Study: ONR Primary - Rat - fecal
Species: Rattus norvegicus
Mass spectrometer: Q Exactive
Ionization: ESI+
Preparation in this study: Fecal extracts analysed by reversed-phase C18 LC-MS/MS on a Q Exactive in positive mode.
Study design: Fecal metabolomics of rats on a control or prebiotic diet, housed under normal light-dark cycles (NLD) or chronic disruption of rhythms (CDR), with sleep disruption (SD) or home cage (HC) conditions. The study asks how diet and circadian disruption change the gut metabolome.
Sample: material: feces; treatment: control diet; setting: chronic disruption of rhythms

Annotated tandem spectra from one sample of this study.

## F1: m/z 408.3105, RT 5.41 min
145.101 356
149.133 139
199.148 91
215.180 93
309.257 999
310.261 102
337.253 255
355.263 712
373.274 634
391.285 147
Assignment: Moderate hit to 12-Ketolithocholic acid, CC(CCC(=O)O)C1CCC2C3CCC4CC(O)CCC4(C)C3CC(=O)C12C; C24H38O4 as [M+NH4]+. The formula is firmer than the structure. (Lipids and lipid-like molecules / Steroids and steroid derivatives).
Assigned peaks: 145.101: C11H13+; 149.133: C11H17+; 199.148: C15H19+; 215.180: C16H23+; 309.257: C23H33+; 337.253: C24H33O+; 355.263: C24H35O2+; 373.274: C24H37O3+; 391.285: C24H39O4+

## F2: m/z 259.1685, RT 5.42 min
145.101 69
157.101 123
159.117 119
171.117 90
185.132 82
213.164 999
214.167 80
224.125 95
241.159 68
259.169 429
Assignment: The ion is C17H23O2+.
Structure candidates for C17H22O2 [M+H]+, most likely first: C=C1CCC2C(OC(=O)C23CC3C)C2C(=C)CCC12: 0.10; something else: 0.90
Assigned peaks: 145.101: C11H13+; 157.101: C12H13+; 159.117: C12H15+; 171.117: C13H15+; 185.132: C14H17+; 213.164: C16H21+; 241.159: C17H21O+; 259.169: C17H23O2+ (precursor)

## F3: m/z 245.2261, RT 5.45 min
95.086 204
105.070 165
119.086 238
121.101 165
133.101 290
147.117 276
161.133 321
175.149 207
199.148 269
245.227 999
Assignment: The ion is C18H29+.
Assigned peaks: 95.086: C7H11+; 105.070: C8H9+; 119.086: C9H11+; 121.101: C9H13+; 133.101: C10H13+; 147.117: C11H15+; 161.133: C12H17+; 175.149: C13H19+; 245.227: C18H29+ (precursor)

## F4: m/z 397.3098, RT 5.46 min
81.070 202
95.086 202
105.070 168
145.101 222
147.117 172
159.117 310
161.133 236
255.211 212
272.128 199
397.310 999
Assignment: C27H41O2+; most likely C27H44O4 as [M+H-2H2O]+. No structure assigned. Class: Steroids and steroid derivatives.
Assigned peaks: 81.070: C6H9+; 95.086: C7H11+; 105.070: C8H9+; 145.101: C11H13+; 147.117: C11H15+; 159.117: C12H15+; 161.133: C12H17+; 255.211: C19H27+; 397.310: C27H41O2+ (precursor)

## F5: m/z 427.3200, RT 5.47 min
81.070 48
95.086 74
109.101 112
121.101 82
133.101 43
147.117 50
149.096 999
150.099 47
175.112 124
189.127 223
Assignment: The ion is C28H43O3+.
Assigned peaks: 81.070: C6H9+; 95.086: C7H11+; 109.101: C8H13+; 121.101: C9H13+; 133.101: C10H13+; 147.117: C11H15+; 149.096: C10H13O+; 175.112: C12H15O+; 189.127: C13H17O+

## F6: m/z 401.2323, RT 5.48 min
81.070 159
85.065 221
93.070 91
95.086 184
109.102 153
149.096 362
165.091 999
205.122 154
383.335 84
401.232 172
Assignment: The ion is C24H33O5+. Class: Prenol lipids.
Assigned peaks: 81.070: C6H9+; 85.065: C5H9O+; 93.070: C7H9+; 95.086: C7H11+; 109.102: C8H13+; 149.096: C10H13O+; 165.091: C10H13O2+; 205.122: C13H17O2+; 401.232: C24H33O5+ (precursor)

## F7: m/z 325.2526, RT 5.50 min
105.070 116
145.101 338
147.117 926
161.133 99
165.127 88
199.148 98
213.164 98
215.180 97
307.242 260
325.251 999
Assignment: The ion is C23H33O+.
Assigned peaks: 105.070: C8H9+; 145.101: C11H13+; 147.117: C11H15+; 161.133: C12H17+; 165.127: C11H17O+; 199.148: C15H19+; 213.164: C16H21+; 215.180: C16H23+; 307.242: C23H31+; 325.251: C23H33O+ (precursor)

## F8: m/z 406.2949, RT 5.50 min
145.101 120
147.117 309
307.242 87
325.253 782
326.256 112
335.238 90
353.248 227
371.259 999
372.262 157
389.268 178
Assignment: The ion is C24H40NO4+.
Assigned peaks: 145.101: C11H13+; 147.117: C11H15+; 307.242: C23H31+; 325.253: C23H33O+; 335.238: C24H31O+; 353.248: C24H33O2+; 371.259: C24H35O3+

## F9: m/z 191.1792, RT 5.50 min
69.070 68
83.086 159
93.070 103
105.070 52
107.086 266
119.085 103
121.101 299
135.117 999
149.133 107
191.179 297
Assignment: The ion is C14H23+.
Assigned peaks: 69.070: C5H9+; 83.086: C6H11+; 93.070: C7H9+; 105.070: C8H9+; 107.086: C8H11+; 119.085: C9H11+; 121.101: C9H13+; 135.117: C10H15+; 149.133: C11H17+; 191.179: C14H23+ (precursor)

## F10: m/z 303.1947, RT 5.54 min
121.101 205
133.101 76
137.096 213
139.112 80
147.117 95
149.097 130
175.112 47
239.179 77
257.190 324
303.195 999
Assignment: The ion is C19H27O3+. Class: Prenol lipids.
Assigned peaks: 121.101: C9H13+; 133.101: C10H13+; 137.096: C9H13O+; 139.112: C9H15O+; 147.117: C11H15+; 149.097: C10H13O+; 175.112: C12H15O+; 239.179: C18H23+; 257.190: C18H25O+; 303.195: C19H27O3+ (precursor)

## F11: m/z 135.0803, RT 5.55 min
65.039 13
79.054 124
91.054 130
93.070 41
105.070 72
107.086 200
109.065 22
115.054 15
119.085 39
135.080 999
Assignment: The ion is C9H11O+. May be an in-source fragment.
Assigned peaks: 65.039: C5H5+; 79.054: C6H7+; 91.054: C7H7+; 93.070: C7H9+; 105.070: C8H9+; 107.086: C8H11+; 109.065: C7H9O+; 135.080: C9H11O+ (precursor)

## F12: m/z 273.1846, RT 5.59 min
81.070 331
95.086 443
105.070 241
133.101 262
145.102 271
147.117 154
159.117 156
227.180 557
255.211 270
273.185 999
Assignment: The ion is C18H25O2+.
Assigned peaks: 81.070: C6H9+; 95.086: C7H11+; 105.070: C8H9+; 133.101: C10H13+; 145.102: C11H13+; 147.117: C11H15+; 159.117: C12H15+; 227.180: C17H23+; 273.185: C18H25O2+ (precursor)

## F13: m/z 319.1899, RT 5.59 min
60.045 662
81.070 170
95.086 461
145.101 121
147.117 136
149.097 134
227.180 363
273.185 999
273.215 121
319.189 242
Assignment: The ion is C19H27O4+.
Structure candidates for C19H26O4 [M+H]+, most likely first: CC1(C(=O)O)CCCC2(C)C3CCC(=CC(=O)O)CC3=CCC12: 0.10; C=C1CC23CC1CCC2C1CCCC(C)(C(=O)O)C1C3C(=O)O: 0.03; something else: 0.87
Assigned peaks: 81.070: C6H9+; 95.086: C7H11+; 145.101: C11H13+; 147.117: C11H15+; 149.097: C10H13O+; 227.180: C17H23+; 273.185: C18H25O2+; 319.189: C19H27O4+ (precursor)

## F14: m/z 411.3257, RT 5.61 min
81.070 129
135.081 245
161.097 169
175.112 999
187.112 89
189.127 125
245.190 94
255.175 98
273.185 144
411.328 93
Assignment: The ion is C28H43O2+. Class: Prenol lipids.
Assigned peaks: 81.070: C6H9+; 135.081: C9H11O+; 161.097: C11H13O+; 175.112: C12H15O+; 187.112: C13H15O+; 189.127: C13H17O+; 245.190: C17H25O+; 255.175: C18H23O+; 273.185: C18H25O2+; 411.328: C28H43O2+ (precursor)

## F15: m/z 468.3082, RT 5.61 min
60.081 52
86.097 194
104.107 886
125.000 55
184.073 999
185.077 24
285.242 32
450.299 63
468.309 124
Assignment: Level 3: LPC 14:0 | C22H46NO7P | [M+H]+.
Assigned peaks: 60.081: C3H10N+; 86.097: C5H12N+; 104.107: C5H14NO+; 125.000: C2H6O4P+; 184.073: C5H15NO4P+; 450.299: C22H45NO6P+; 468.309: C22H47NO7P+ (precursor)

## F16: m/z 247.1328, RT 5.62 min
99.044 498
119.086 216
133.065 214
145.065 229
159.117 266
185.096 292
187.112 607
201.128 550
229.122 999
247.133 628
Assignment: The ion is C15H19O3+.
Assigned peaks: 99.044: C5H7O2+; 119.086: C9H11+; 133.065: C9H9O+; 145.065: C10H9O+; 159.117: C12H15+; 185.096: C13H13O+; 187.112: C13H15O+; 201.128: C14H17O+; 229.122: C15H17O2+; 247.133: C15H19O3+ (precursor)

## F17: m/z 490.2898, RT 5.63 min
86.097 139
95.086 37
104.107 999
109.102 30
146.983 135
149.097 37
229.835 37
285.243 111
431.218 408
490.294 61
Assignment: C22H46NO7P, seen as [M+Na]+: LPC 14:0. The spectrum gives chain length, not branching or attachment site.
Assigned peaks: 86.097: C5H12N+; 104.107: C5H14NO+; 146.983: C2H5NaO4P+; 285.243: C17H33O3+; 431.218: C19H37NaO7P+; 490.294: C22H46NNaO7P+ (precursor)

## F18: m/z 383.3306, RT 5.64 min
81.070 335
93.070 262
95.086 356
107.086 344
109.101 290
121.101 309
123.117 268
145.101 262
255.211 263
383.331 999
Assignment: The ion is C27H43O+.
Assigned peaks: 81.070: C6H9+; 93.070: C7H9+; 95.086: C7H11+; 107.086: C8H11+; 109.101: C8H13+; 121.101: C9H13+; 123.117: C9H15+; 145.101: C11H13+; 255.211: C19H27+; 383.331: C27H43O+ (precursor)

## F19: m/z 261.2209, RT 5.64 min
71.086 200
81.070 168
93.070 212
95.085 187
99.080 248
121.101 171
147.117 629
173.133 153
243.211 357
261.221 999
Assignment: The ion is C18H29O+. Class: Fatty Acyls.
Assigned peaks: 71.086: C5H11+; 81.070: C6H9+; 93.070: C7H9+; 95.085: C7H11+; 99.080: C6H11O+; 121.101: C9H13+; 147.117: C11H15+; 173.133: C13H17+; 243.211: C18H27+; 261.221: C18H29O+ (precursor)

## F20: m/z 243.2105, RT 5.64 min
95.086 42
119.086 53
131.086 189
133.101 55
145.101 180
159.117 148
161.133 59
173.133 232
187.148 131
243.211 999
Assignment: The ion is C18H27+.
Assigned peaks: 95.086: C7H11+; 119.086: C9H11+; 131.086: C10H11+; 133.101: C10H13+; 145.101: C11H13+; 159.117: C12H15+; 161.133: C12H17+; 173.133: C13H17+; 187.148: C14H19+; 243.211: C18H27+ (precursor)

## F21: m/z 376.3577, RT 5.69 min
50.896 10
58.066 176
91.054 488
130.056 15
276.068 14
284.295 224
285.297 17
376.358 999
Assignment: C25H46NO+; most likely C25H46NO as [M]+. No structure assigned. Class: Benzene and substituted derivatives.
Structure candidates for C25H46NO [M]+, most likely first: C[N+](C)(CCCCCCCCCCCCCCCCO)Cc1ccccc1 (in silico): 0.18; something else: 0.82
Assigned peaks: 58.066: C3H8N+; 91.054: C7H7+; 284.295: C18H38NO+; 376.358: C25H46NO+ (precursor)

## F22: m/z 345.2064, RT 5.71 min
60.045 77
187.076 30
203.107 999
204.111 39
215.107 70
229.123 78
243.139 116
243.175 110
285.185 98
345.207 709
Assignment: C21H29O4+; most likely C21H28O4 as [M+H]+. No structure assigned.
Structure candidates for C21H28O4 [M+H]+, most likely first: COC(=O)C1(C)CCCC2(C)c3cc(O)c(C(C)C)cc3C(=O)CC12: 0.13; COC(=O)C1(C)CCCC2(C)c3cc(OC)c(C(C)=O)cc3CCC12: 0.10; COC(=O)C1(C)CCCC2(C)c3ccc(C(C)C)cc3OC(=O)CC12: 0.05; something else: 0.72
Assigned peaks: 203.107: C13H15O2+; 215.107: C14H15O2+; 229.123: C15H17O2+; 243.139: C16H19O2+; 243.175: C17H23O+; 285.185: C19H25O2+; 345.207: C21H29O4+ (precursor)

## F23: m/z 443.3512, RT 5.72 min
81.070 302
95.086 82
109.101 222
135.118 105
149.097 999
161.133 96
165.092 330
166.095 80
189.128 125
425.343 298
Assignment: The ion is C29H47O3+. Class: Prenol lipids.
Assigned peaks: 81.070: C6H9+; 95.086: C7H11+; 109.101: C8H13+; 149.097: C10H13O+; 161.133: C12H17+; 165.092: C10H13O2+; 189.128: C13H17O+; 425.343: C29H45O2+

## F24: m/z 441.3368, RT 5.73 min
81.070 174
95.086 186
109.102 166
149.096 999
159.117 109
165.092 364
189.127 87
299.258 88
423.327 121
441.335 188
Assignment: The ion is C29H45O3+.
Assigned peaks: 81.070: C6H9+; 95.086: C7H11+; 109.102: C8H13+; 149.096: C10H13O+; 159.117: C12H15+; 165.092: C10H13O2+; 189.127: C13H17O+; 299.258: C18H35O3+; 423.327: C29H43O2+; 441.335: C29H45O3+ (precursor)

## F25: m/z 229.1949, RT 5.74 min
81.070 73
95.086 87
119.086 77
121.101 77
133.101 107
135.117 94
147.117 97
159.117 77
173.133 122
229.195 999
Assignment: The ion is C17H25+.
Assigned peaks: 81.070: C6H9+; 95.086: C7H11+; 119.086: C9H11+; 121.101: C9H13+; 133.101: C10H13+; 135.117: C10H15+; 147.117: C11H15+; 159.117: C12H15+; 173.133: C13H17+; 229.195: C17H25+ (precursor)

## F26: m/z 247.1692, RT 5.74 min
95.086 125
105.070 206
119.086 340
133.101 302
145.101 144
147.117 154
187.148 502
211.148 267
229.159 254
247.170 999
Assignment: The ion is C16H23O2+.
Assigned peaks: 95.086: C7H11+; 105.070: C8H9+; 119.086: C9H11+; 133.101: C10H13+; 145.101: C11H13+; 147.117: C11H15+; 187.148: C14H19+; 211.148: C16H19+; 229.159: C16H21O+; 247.170: C16H23O2+ (precursor)

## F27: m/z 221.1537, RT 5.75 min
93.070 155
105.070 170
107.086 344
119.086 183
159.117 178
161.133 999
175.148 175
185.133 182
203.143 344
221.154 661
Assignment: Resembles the [M+H-H2O]+ spectrum of Walleminone (C=C1CC(O)C(O)C(C)C(=O)CC2C1CC2(C)C, m/z 235.1693); the precursor differs by -CH2. Ion formula C14H21O2+. Treat the relationship as a lead only.
Assigned peaks: 93.070: C7H9+; 105.070: C8H9+; 107.086: C8H11+; 119.086: C9H11+; 159.117: C12H15+; 161.133: C12H17+; 175.148: C13H19+; 185.133: C14H17+; 203.143: C14H19O+; 221.154: C14H21O2+ (precursor)

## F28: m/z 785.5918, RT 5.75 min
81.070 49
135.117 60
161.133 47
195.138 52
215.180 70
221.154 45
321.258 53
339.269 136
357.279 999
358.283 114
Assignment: The ion is C48H81O8+. Class: Steroids and steroid derivatives.
Structure candidates for C24H40O4 [2M+H]+, most likely first: Deoxycholic acid, CC(CCC(=O)O)C1CCC2C3CCC4CC(O)CCC4(C)C3CC(O)C12C: 0.30; ChenoDeoxyCholic acid, CC(CCC(=O)O)C1CCC2C3C(O)CC4CC(O)CCC4(C)C3CCC12C: 0.13; Hyodeoxycholic acid, CC(CCC(=O)O)C1CCC2C3CC(O)C4CC(O)CCC4(C)C3CCC12C: 0.05; CC(CCC(=O)O)C1CCC2C3CCC4CC(O)CCC4(C)C3C(O)CC12C: 0.04; 1beta,3alpha-Dihydroxy-5beta-cholan-24-oic Acid, CC(CCC(=O)O)C1CCC2C3CCC4CC(O)CC(O)C4(C)C3CCC12C: 0.03; something else: 0.45
Assigned peaks: 81.070: C6H9+; 135.117: C10H15+; 161.133: C12H17+; 195.138: C12H19O2+; 215.180: C16H23+; 221.154: C14H21O2+; 321.258: C24H33+; 339.269: C24H35O+; 357.279: C24H37O2+

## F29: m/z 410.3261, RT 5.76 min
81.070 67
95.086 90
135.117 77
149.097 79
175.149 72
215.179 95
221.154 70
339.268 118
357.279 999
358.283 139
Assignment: Neutral formula C24H40O4 ([M+NH4]+); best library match Deoxycholic acid, SMILES CC(CCC(=O)O)C1CCC2C3CCC4CC(O)CCC4(C)C3CC(O)C12C. The spectrum does not separate it from ChenoDeoxyCholic acid (CC(CCC(=O)O)C1CCC2C3C(O)CC4CC(O)CCC4(C)C3CCC12C). Class: Lipids and lipid-like molecules / Steroids and steroid derivatives.
Assigned peaks: 81.070: C6H9+; 95.086: C7H11+; 135.117: C10H15+; 175.149: C13H19+; 215.179: C16H23+; 221.154: C14H21O2+; 339.268: C24H35O+; 357.279: C24H37O2+

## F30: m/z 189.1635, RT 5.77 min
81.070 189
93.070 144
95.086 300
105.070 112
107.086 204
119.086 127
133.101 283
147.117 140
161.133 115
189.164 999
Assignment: The ion is C14H21+.
Assigned peaks: 81.070: C6H9+; 93.070: C7H9+; 95.086: C7H11+; 105.070: C8H9+; 107.086: C8H11+; 119.086: C9H11+; 133.101: C10H13+; 147.117: C11H15+; 161.133: C12H17+; 189.164: C14H21+ (precursor)
